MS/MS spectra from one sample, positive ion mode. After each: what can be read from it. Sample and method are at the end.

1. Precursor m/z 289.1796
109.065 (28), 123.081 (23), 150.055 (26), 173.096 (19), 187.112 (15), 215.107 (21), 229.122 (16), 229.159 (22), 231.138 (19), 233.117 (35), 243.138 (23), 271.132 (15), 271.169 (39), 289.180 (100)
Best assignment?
The ion is C18H25O3+. tR 15.1 min.

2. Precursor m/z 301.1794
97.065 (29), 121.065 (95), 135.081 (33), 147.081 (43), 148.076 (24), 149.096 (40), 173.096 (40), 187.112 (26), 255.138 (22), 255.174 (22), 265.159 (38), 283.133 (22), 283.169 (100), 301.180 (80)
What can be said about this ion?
Ion C19H25O3+, likely [M+H]+ of C19H24O3; structure open. Class: Steroids and steroid derivatives. tR 15.2 min.
Ranked candidates for C19H24O3 [M+H]+: CC12C=CC(=O)C=C1CCC1C2C(O)CC2(C)C(=O)CCC12 14% | CC12C=CC(=O)CC1=CC(O)C1C2CCC2(C)C(=O)CCC12 4% | CC12C=CC(=O)C=C1CCC1C2CC(O)C2(C)C(=O)CCC12 3% | 14-Hydroxyandrosta-1,4-diene-3,17-dione, CC12C=CC(=O)C=C1CCC1C2CCC2(C)C(=O)CCC12O 3% | something else 76%

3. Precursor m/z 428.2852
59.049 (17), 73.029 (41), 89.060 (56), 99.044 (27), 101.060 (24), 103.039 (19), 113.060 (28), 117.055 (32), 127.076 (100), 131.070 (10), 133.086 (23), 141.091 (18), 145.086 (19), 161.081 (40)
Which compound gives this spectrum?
Ion C19H42NO9+, likely [M+NH4]+ of C19H38O9; structure open. tR 15.2 min.
Ranked candidates for C19H38O9 [M+NH4]+: CC(C)(C)OC(=O)CCOCCOCCOCCOCCOCCOCCO 22% | something else 78%

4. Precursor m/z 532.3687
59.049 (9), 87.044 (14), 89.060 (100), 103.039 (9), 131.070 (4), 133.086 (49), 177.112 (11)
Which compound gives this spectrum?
Ion C24H54NO11+, likely [M+NH4]+ of C24H50O11; structure open. tR 15.2 min.
Ranked candidates for C24H50O11 [M+NH4]+: CC(CO)OCC(C)OCC(C)OCC(C)OCCOCCOCCOCCOCCOCCO (in silico) 8% | CCCCOCCOCCOCCOCCOCCOCCOCCOCCOCCOCCO 8% | CCC(C)OCCOCCOCCOCCOCCOCCOCCOCCOCCOCCO 4% | something else 80%

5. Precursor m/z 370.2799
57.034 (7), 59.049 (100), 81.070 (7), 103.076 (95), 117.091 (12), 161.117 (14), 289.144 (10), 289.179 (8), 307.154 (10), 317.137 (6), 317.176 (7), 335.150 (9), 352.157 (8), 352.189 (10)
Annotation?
Ion C17H40NO7+, likely [M+NH4]+ of C17H36O7; structure open. Class: Organooxygen compounds. tR 15.2 min.
Ranked candidates for C17H36O7 [M+NH4]+: CC(O)COC(C)COC(C)COC(C)COC(C)COCCO (in silico) 10% | CC(CO)OCC(C)OCC(C)OCC(C)OCC(C)OCCO (in silico) 3% | something else 87%

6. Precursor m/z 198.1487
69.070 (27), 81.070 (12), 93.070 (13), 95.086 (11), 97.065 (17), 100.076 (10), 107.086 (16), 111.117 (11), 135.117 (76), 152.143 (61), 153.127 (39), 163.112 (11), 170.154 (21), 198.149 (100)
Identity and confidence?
The ion is C11H20NO2+. tR 15.3 min.

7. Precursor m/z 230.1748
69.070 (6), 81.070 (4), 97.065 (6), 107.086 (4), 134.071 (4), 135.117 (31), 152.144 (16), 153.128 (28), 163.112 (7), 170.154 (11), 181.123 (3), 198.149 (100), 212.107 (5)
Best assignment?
Ion C12H24NO3+, likely [M+H]+ of C12H23NO3; structure open. Class: Fatty Acyls. tR 15.3 min.

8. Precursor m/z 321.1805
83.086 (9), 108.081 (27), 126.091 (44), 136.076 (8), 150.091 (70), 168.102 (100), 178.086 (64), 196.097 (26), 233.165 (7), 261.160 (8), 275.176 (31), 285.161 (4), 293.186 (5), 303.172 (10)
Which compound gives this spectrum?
Ion C17H25N2O4+, likely [M+H]+ of C17H24N2O4; structure open. tR 15.3 min.

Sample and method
MS platform: Q Exactive HF
Preparation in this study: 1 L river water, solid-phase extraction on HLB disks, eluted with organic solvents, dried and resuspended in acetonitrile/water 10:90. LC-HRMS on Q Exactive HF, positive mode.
Run details: setting: river, Luxembourg monitoring; extract: solid-phase extraction (HLB disk), acetonitrile/water 10:90; method: LC-HRMS Q Exactive HF, positive mode; material: river surface water
Dataset: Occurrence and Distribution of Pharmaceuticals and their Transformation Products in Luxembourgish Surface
